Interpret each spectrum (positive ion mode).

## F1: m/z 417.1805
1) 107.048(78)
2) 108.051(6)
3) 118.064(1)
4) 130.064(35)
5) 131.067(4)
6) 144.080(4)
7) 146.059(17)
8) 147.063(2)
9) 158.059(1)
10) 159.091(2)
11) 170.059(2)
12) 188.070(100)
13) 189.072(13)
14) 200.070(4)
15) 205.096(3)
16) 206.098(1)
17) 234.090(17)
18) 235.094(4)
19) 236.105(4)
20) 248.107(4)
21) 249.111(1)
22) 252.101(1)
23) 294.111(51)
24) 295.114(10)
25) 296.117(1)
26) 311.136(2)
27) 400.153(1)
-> C25H25N2O4+; most likely C25H24N2O4 as [M+H]+. No structure assigned. Confidence 0.99. Retention time: 228 s.
Assigned peaks: 107.048 C7H7O+; 130.064 C9H8N+; 144.080 C10H10N+; 146.059 C9H8NO+; 188.070 C11H10NO2+; 234.090 C16H12NO+; 236.105 C16H14NO+; 248.107 C17H14NO+; 294.111 C18H16NO3+

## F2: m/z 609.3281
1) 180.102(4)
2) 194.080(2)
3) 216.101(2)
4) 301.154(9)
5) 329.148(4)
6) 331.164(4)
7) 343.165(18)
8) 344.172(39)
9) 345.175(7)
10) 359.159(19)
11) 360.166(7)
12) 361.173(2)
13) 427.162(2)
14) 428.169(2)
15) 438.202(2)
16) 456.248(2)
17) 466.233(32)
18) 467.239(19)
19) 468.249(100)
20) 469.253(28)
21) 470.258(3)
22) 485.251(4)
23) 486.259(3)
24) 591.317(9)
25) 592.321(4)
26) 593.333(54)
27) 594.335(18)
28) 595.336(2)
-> C33H45N4O7+; most likely C33H44N4O7 as [M+H]+. No structure assigned. Confidence 0.94. Retention time: 235 s.
Candidates for C33H44N4O7 [M+H]+, with the chance of each: 0.15 C=CC1=C(C)C(Cc2[nH]c(Cc3[nH]c(CC4NC(=O)C(C)C4CCO)c(C)c3CCC(=O)O)c(CCC(=O)O)c2C)NC1=O; 0.03 C=CC1=C(C)C(C(O)C2NC(=Cc3[nH]c(CC4NC(=O)C(C)C4CC)c(C)c3CCC(=O)O)C(CCC(=O)O)=C2C)NC1=O (in silico); 0.82 none of these
Assigned peaks: 344.172 C22H22N3O+; 360.166 C22H22N3O2+; 467.239 C28H35O6+; 485.251 C28H37O7+; 591.317 C33H43N4O6+ (H2O lost)

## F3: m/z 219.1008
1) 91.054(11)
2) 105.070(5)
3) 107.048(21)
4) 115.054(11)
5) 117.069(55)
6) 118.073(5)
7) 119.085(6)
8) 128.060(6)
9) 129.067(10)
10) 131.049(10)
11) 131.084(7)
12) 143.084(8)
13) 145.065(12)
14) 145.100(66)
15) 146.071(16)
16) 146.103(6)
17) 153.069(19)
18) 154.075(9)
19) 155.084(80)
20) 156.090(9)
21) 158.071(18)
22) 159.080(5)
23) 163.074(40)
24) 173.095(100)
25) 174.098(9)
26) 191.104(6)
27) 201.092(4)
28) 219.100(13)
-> C13H15O3+; most likely C13H14O3 as [M+H]+. No structure assigned. Confidence 0.99. Retention time: 241 s.
Candidates for C13H14O3 [M+H]+, with the chance of each: 0.13 2-(2-methyl-3-oxo-1,2-dihydroinden-5-yl)propanoic acid, CC1Cc2ccc(C(C)C(=O)O)cc2C1=O; 0.87 none of these
Assigned peaks: 91.054 C7H7+; 105.070 C8H9+; 107.048 C7H7O+; 115.054 C9H7+; 117.069 C9H9+; 119.085 C9H11+; 129.067 C10H9+ (C3H6O3 lost); 131.049 C9H7O+ (C4H8O2 lost); 131.084 C10H11+ (C3H4O3 lost); 143.084 C11H11+ (C2H4O3 lost); 145.065 C10H9O+ (C3H6O2 lost); 145.100 C11H13+ (C2H2O3 lost); 153.069 C12H9+ (CH6O3 lost); 155.084 C12H11+ (CH2O2 + H2O lost); 159.080 C11H11O+ (C2H4O2 lost); 163.074 C10H11O2+ (C3H4O lost); 173.095 C12H13O+ (CH2O2 lost); 191.104 C12H15O2+ (CO lost); 219.100 C13H15O3+ (precursor)

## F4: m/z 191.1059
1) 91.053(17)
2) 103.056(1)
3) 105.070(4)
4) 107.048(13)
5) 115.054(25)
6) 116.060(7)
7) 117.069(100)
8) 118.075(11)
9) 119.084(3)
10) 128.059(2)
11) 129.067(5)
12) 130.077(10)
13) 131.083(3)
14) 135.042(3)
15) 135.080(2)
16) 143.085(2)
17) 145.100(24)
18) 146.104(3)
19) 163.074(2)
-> Ion formula C12H15O2+; adduct and structure open. Confidence 1.00. Retention time: 241 s.
Assigned peaks: 91.053 C7H7+; 107.048 C7H7O+ (C5H8O lost); 115.054 C9H7+ (C3H8O2 lost); 117.069 C9H9+ (C3H6O2 lost); 129.067 C10H9+ (C2H6O2 lost); 145.100 C11H13+ (CH2O2 lost)

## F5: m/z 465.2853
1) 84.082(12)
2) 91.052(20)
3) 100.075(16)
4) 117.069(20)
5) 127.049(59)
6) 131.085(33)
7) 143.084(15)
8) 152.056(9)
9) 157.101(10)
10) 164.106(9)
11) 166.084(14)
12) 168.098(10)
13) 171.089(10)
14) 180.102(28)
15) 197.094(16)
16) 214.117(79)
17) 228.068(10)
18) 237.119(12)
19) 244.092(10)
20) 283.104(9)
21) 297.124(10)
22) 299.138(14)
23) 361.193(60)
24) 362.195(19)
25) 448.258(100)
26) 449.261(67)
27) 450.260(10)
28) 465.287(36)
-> Ion formula C27H37N4O3+; adduct and structure open. Confidence 0.92. Retention time: 250 s.
Assigned peaks: 91.052 C7H7+; 100.075 C5H10NO+; 117.069 C9H9+; 127.049 C5H7N2O2+; 131.085 C10H11+; 143.084 C11H11+; 157.101 C12H13+; 164.106 C10H14NO+; 166.084 C9H12NO2+; 171.089 C11H11N2+; 197.094 C14H13O+; 214.117 C9H16N3O3+; 283.104 C16H15N2O3+; 299.138 C17H19N2O3+; 448.258 C27H34N3O3+ (NH3 lost); 465.287 C27H37N4O3+ (precursor)

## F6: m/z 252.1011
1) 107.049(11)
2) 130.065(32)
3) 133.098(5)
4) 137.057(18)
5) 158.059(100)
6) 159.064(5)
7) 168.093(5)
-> C16H14NO2+; most likely C16H13NO2 as [M+H]+. No structure assigned. Confidence 0.94. Retention time: 258 s.
Assigned peaks: 107.049 C7H7O+; 130.065 C9H8N+; 137.057 C8H9O2+; 158.059 C10H8NO+ (C6H6O lost)

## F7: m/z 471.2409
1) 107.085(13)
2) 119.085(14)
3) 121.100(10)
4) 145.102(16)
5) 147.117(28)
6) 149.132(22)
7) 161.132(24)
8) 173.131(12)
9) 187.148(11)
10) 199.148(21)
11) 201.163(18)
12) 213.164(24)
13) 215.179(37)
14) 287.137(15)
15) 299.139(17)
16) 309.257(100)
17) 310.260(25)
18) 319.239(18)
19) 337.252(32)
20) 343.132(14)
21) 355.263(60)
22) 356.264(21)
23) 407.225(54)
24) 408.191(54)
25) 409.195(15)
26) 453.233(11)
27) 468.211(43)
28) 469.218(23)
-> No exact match. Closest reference: 12-Ketolithocholic acid, CC(CCC(=O)O)C1CCC2C3CCC4CC(O)CCC4(C)C3CC(=O)C12C ([M+H]+ 391.2843), shifted by +79.9568 (+O3S). So [M+H]+ of C24H38O7S. The link is tentative. Retention time: 279 s.
Assigned peaks: 107.085 C8H11+; 119.085 C9H11+; 121.100 C9H13+; 145.102 C11H13+; 147.117 C11H15+; 149.132 C11H17+; 161.132 C12H17+; 173.131 C13H17+; 187.148 C14H19+; 199.148 C15H19+; 201.163 C15H21+; 337.252 C21H37OS+; 355.263 C21H39O2S+; 407.225 C23H35O4S+ (CH2O2 + H2O lost)

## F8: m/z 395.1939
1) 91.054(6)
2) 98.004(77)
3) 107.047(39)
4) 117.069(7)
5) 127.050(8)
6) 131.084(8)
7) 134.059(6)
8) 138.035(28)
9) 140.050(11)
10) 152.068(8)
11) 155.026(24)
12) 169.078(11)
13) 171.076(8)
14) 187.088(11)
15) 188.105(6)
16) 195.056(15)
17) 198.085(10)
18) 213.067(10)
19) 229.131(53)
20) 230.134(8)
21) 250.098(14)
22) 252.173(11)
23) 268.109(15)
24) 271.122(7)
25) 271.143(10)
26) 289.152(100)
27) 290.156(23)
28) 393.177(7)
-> C23H27N2O4+; most likely C23H26N2O4 as [M+H]+. No structure assigned. Confidence 0.94. Retention time: 296 s.
Assigned peaks: 91.054 C7H7+; 107.047 C7H7O+; 117.069 C9H9+; 127.050 C5H7N2O2+; 131.084 C10H11+; 134.059 C8H8NO+; 152.068 C8H10NO2+; 171.076 C7H11N2O3+; 188.105 C12H14NO+; 213.067 C17H9+; 229.131 C14H17N2O+; 252.173 C18H22N+; 268.109 C20H14N+; 271.143 C16H19N2O2+; 289.152 C16H21N2O3+

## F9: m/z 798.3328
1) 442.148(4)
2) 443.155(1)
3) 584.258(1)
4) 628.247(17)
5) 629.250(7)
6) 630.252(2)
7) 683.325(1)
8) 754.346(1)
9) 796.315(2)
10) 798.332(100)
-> C40H53N7O5S2, seen as [M+Na]+; assigned to Cobicistat, CC(C)c1nc(CN(C)C(=O)NC(CCN2CCOCC2)C(=O)NC(CCC(Cc2ccccc2)NC(=O)OCc2cncs2)Cc2ccccc2)cs1. Likely class: Carboxylic acids and derivatives. Confidence 0.91. Retention time: 314 s.
Candidates for C40H53N7O5S2 [M+Na]+, with the chance of each: 0.91 Cobicistat, CC(C)c1nc(CN(C)C(=O)NC(CCN2CCOCC2)C(=O)NC(CCC(Cc2ccccc2)NC(=O)OCc2cncs2)Cc2ccccc2)cs1; 0.09 none of these

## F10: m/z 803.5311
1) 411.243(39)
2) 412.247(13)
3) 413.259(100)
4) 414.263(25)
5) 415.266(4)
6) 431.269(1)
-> Ion formula C48H76NaO8+; adduct and structure open. Likely class: Steroids and steroid derivatives. Confidence 1.00. Retention time: 336 s.
Assigned peaks: 411.243 C24H36NaO4+; 413.259 C24H38NaO4+

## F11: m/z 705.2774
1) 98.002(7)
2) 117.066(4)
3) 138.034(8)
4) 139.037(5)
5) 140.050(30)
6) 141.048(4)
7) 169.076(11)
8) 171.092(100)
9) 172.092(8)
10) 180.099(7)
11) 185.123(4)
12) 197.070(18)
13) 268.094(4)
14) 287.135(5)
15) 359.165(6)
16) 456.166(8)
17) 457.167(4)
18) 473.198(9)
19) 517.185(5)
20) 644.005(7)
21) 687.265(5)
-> C36H45N6O5S2+; most likely C36H44N6O5S2 as [M+H]+. No structure assigned. Likely class: Carboxylic acids and derivatives. Confidence 0.94. Retention time: 349 s.
Assigned peaks: 139.037 C7H7O3+; 169.076 C11H9N2+; 171.092 C11H11N2+

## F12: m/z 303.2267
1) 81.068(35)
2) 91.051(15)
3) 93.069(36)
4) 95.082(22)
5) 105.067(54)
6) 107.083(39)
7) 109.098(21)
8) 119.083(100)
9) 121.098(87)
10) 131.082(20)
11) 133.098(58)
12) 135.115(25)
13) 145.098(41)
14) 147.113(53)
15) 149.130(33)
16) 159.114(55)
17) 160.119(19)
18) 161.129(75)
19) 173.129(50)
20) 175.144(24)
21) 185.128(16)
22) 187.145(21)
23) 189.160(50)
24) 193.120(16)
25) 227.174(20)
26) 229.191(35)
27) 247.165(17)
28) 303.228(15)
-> Best formula C18H32O2 as [M+Na]+; not identified further. Retention time: 379 s.
Assigned peaks: 93.069 C7H9+; 247.165 C14H24NaO2+ (C4H8 lost); 303.228 C18H32NaO2+ (precursor)

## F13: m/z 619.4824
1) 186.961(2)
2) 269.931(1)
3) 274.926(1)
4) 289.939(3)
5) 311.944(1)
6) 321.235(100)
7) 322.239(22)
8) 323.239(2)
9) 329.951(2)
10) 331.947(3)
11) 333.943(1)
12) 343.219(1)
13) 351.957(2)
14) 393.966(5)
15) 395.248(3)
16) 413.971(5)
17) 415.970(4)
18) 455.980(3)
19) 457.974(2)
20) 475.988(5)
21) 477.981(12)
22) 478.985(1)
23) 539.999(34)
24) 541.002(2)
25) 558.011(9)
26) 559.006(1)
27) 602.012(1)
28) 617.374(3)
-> Ion formula C36H68NaO6+; adduct and structure open. Confidence 0.90. Retention time: 433 s.
Assigned peaks: 321.235 C18H34NaO3+

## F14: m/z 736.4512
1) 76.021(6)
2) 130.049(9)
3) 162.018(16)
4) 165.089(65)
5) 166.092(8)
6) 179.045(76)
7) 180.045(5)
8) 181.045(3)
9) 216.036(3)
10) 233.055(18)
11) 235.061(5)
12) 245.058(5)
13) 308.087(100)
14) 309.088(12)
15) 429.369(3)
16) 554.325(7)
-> C39H66N3O8S+; most likely C39H65N3O8S as [M+H]+. No structure assigned. Confidence 0.94. Retention time: 479 s.
Assigned peaks: 76.021 C2H6NS+; 130.049 C5H8NO3+; 165.089 C10H13O2+; 180.045 C9H10NOS+; 554.325 C28H48N3O6S+

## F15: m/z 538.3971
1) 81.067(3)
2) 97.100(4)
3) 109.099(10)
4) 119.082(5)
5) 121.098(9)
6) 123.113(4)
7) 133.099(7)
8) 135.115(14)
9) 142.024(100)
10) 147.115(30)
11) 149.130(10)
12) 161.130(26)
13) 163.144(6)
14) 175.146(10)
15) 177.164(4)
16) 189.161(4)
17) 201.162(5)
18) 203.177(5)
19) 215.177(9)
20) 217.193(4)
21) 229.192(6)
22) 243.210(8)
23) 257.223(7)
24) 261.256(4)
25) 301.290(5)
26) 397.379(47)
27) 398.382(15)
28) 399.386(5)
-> [M+H]+ of C31H56NO4P; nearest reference C(N)COP(=O)(O)OC1CCC2(C)C(=CCC3C2CCC2(C)C(C(C)CCC(CC)C(C)C)CCC32)C1, or a close isomer. Retention time: 517 s.
Assigned peaks: 97.100 C7H13+; 109.099 C8H13+; 133.099 C10H13+; 135.115 C10H15+; 142.024 C2H9NO4P+; 147.115 C11H15+; 149.130 C11H17+; 161.130 C12H17+; 175.146 C13H19+; 189.161 C14H21+; 201.162 C15H21+; 203.177 C15H23+; 215.177 C16H23+; 229.192 C17H25+; 243.210 C18H27+; 257.223 C19H29+; 397.379 C29H49+

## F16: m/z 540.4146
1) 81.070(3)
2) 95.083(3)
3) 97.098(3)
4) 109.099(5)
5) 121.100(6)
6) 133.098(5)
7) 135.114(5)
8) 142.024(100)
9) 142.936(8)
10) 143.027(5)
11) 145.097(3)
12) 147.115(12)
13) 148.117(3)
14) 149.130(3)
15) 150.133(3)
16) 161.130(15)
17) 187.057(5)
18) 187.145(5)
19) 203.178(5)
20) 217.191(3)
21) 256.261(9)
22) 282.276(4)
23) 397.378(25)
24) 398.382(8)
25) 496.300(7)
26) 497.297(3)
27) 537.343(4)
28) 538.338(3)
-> C31H59NO4P+; most likely C31H58NO4P as [M+H]+. No structure assigned. Confidence 0.92. Retention time: 541 s.
Candidates for C31H58NO4P [M+H]+, with the chance of each: 0.39 CCC(CCC(C)C1CCC2C3CCC4CC(OP(=O)(O)OCCN)CCC4(C)C3CCC12C)C(C)C; 0.61 none of these
Assigned peaks: 109.099 C8H13+; 121.100 C9H13+; 142.024 C2H9NO4P+; 147.115 C11H15+; 161.130 C12H17+; 187.145 C14H19+; 203.178 C15H23+; 256.261 C16H34NO+; 282.276 C18H36NO+; 397.378 C29H49+

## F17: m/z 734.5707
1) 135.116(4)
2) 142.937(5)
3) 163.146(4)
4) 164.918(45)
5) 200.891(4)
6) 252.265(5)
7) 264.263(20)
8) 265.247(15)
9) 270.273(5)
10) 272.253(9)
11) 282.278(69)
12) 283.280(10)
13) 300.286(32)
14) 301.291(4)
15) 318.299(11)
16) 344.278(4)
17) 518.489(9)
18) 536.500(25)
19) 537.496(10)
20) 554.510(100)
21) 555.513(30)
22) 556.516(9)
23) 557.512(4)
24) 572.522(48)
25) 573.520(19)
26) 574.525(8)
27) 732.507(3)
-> C40H80NO10+; most likely C40H79NO10 as [M+H]+. No structure assigned. Confidence 0.97. Retention time: 549 s.
Assigned peaks: 135.116 C10H15+; 252.265 C17H34N+; 282.278 C18H36NO+; 300.286 C18H38NO2+; 318.299 C18H40NO3+; 344.278 C19H38NO4+; 536.500 C34H66NO3+; 537.496 C38H65O+; 554.510 C34H68NO4+; 572.522 C34H70NO5+; 573.520 C38H69O3+

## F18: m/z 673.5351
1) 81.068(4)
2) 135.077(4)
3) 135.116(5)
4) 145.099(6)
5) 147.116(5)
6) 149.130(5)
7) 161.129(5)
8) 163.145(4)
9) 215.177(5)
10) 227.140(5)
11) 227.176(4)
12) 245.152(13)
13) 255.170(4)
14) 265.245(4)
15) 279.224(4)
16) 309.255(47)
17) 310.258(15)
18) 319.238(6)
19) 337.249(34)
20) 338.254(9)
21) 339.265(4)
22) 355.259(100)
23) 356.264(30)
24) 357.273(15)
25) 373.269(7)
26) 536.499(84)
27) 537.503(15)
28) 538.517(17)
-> C42H73O6+; most likely C42H72O6 as [M+H]+. No structure assigned. Likely class: Steroids and steroid derivatives. Confidence 0.92. Retention time: 559 s.
Candidates for C42H72O6 [M+H]+, with the chance of each: 0.09 CCCCCCC(O)CCCCCCCCCCC(=O)OC1CCC2(C)C(CCC3C2CC(=O)C2(C)C(C(C)CCC(=O)O)CCC32)C1 (in silico); 0.07 CCCCCCCCC=CCCCCCCCC(=O)OC1CCC2(C)C(C1)CC(O)C1C2CC(O)C2(C)C(C(C)CCC(=O)O)CCC12; 0.84 none of these
Assigned peaks: 135.116 C10H15+; 145.099 C11H13+; 147.116 C11H15+; 149.130 C11H17+; 215.177 C16H23+; 227.140 C16H19O+; 245.152 C16H21O2+; 255.170 C18H23O+; 309.255 C23H33+; 319.238 C24H31+; 337.249 C24H33O+; 355.259 C24H35O2+; 357.273 C24H37O2+; 373.269 C24H37O3+

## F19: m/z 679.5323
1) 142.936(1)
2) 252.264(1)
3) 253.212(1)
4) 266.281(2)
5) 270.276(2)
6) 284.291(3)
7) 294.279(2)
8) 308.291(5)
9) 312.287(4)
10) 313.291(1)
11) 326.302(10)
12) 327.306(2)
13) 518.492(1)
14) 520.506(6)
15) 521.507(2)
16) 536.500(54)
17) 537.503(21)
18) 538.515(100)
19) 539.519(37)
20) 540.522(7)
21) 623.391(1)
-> [M+H]+ of PE-Cer 34:0;O3, C36H75N2O7P. Confidence 0.97. Retention time: 561 s.
Assigned peaks: 308.291 C20H38NO+; 312.287 C19H38NO2+; 326.302 C20H40NO2+; 520.506 C34H66NO2+; 536.500 C34H66NO3+; 538.515 C34H68NO3+

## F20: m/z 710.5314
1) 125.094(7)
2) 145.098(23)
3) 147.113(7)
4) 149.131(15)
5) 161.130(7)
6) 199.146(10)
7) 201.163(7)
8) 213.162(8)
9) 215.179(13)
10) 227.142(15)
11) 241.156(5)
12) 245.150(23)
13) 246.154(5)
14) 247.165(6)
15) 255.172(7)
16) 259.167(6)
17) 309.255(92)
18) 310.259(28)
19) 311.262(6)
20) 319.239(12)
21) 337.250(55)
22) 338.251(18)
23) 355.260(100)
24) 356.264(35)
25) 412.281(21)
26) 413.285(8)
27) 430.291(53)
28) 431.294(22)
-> C44H72NO6+; most likely C44H71NO6 as [M+H]+. No structure assigned. Likely class: Steroids and steroid derivatives. Confidence 0.96. Retention time: 572 s.
Candidates for C44H71NO6 [M+H]+, with the chance of each: 0.21 CCCCCC=CCC=CCCCCCCCC(=O)OC1CCC2(C)C(CCC3C2CC(=O)C2(C)C(C(C)CCC(=O)NCC(=O)O)CCC32)C1 (in silico); 0.79 none of these
Assigned peaks: 125.094 C8H13O+; 149.131 C11H17+; 161.130 C12H17+; 199.146 C15H19+; 201.163 C15H21+; 213.162 C16H21+; 215.179 C16H23+; 227.142 C16H19O+; 241.156 C17H21O+; 245.150 C16H21O2+; 247.165 C16H23O2+; 255.172 C18H23O+; 259.167 C17H23O2+; 309.255 C23H33+; 319.239 C24H31+; 337.250 C24H33O+; 355.260 C24H35O2+; 412.281 C26H38NO3+; 430.291 C26H40NO4+

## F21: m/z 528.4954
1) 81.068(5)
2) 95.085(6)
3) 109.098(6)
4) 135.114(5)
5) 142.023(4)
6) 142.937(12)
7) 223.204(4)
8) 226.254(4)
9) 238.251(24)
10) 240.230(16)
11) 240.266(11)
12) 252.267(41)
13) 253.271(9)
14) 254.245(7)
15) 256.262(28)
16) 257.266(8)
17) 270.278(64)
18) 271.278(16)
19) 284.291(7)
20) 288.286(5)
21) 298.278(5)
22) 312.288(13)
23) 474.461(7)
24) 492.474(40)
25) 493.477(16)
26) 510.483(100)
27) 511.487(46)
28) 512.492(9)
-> C32H66NO4+; most likely C32H65NO4 as [M+H]+. No structure assigned. Likely class: Sphingolipids. Confidence 0.98. Retention time: 573 s.
Assigned peaks: 81.068 C6H9+; 95.085 C7H11+; 135.114 C10H15+; 223.204 C15H27O+; 238.251 C16H32N+; 240.230 C15H30NO+; 240.266 C16H34N+; 252.267 C17H34N+; 254.245 C16H32NO+; 256.262 C16H34NO+; 270.278 C17H36NO+; 284.291 C18H38NO+; 288.286 C17H38NO2+; 312.288 C19H38NO2+; 474.461 C32H60NO+ (3 H2O lost); 492.474 C32H62NO2+ (2 H2O lost); 510.483 C32H64NO3+ (H2O lost)

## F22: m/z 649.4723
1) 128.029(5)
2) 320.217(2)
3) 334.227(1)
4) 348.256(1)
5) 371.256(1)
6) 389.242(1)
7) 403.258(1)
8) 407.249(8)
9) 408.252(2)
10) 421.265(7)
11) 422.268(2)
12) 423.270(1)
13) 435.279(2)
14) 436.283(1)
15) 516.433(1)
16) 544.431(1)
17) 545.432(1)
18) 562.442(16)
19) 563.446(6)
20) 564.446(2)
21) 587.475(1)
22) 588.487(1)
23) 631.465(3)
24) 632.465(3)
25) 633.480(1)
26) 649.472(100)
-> C35H66N2NaO7+; most likely C35H66N2O7 as [M+Na]+. No structure assigned. Likely class: Carboxylic acids and derivatives. Confidence 0.99. Retention time: 575 s.
Candidates for C35H66N2O7 [M+Na]+, with the chance of each: 0.09 CCCCCCCCCCCCCCC(=O)OC(CCCCCCC)CCCCCCC(=O)NCC(=O)NC(CO)C(=O)O; 0.07 CC(C)CCCCCCCCCCCC(=O)OC(CCCCCCCCCC(C)C)CC(=O)NCC(=O)NC(CO)C(=O)O (in silico); 0.07 NAGlySer 14:0/16:0, CCCCCCCCCCCCCC(=O)OC(CCCCCCCC)CCCCCCC(=O)NCC(=O)NC(CO)C(=O)O; 0.05 CC(C)CCCCCCCCCCC(=O)OC(CCCCCCCCCCC(C)C)CC(=O)NCC(=O)NC(CO)C(=O)O (in silico); 0.72 none of these
Assigned peaks: 128.029 C3H7NNaO3+; 371.256 C22H36NaO3+; 407.249 C20H36N2NaO5+; 421.265 C21H38N2NaO5+; 435.279 C22H40N2NaO5+; 587.475 C34H64N2NaO4+ (CH2O3 lost); 631.465 C35H64N2NaO6+ (H2O lost); 649.472 C35H66N2NaO7+ (precursor)

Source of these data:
Organism or sample type: Homo sapiens
Mass spectrometer: maXis
Preparation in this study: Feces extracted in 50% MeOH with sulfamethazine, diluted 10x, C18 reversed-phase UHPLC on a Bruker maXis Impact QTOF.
Method: C18 RP-UHPLC, Bruker maXis Impact
Material: feces
Clinical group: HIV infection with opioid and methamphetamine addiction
Treatment: no buffer
Extract: 50% methanol
Project: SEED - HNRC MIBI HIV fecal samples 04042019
Keywords: CMI, SEED, HIV, fecal, Human
